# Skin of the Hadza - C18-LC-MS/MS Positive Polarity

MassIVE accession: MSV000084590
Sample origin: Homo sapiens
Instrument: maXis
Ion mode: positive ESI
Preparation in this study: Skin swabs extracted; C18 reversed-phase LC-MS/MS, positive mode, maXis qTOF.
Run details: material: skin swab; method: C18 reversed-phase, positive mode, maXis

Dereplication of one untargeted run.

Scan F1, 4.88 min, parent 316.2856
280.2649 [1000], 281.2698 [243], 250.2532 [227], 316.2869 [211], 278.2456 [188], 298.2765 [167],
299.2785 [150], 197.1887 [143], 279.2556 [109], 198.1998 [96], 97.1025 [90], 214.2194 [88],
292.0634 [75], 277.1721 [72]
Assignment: The ion is C18H38NO3+.
Peak formulas, by exact mass: 316.2869 precursor; 298.2765 C18H36NO2+ (loss of H2O); 280.2649 C18H34NO+ (loss of 2 H2O); 250.2532 C17H32N+ (loss of CH6O3); 97.1025 C7H13+

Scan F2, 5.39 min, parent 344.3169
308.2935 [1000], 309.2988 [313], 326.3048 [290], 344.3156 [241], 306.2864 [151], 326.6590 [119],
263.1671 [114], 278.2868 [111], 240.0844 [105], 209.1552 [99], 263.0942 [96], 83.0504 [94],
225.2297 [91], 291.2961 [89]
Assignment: The ion is C20H42NO3+.
Peak formulas, by exact mass: 344.3156 precursor; 326.3048 C20H40NO2+ (loss of H2O); 308.2935 C20H38NO+ (loss of 2 H2O); 278.2868 C19H36N+ (loss of CH6O3); 83.0504 C5H7O+
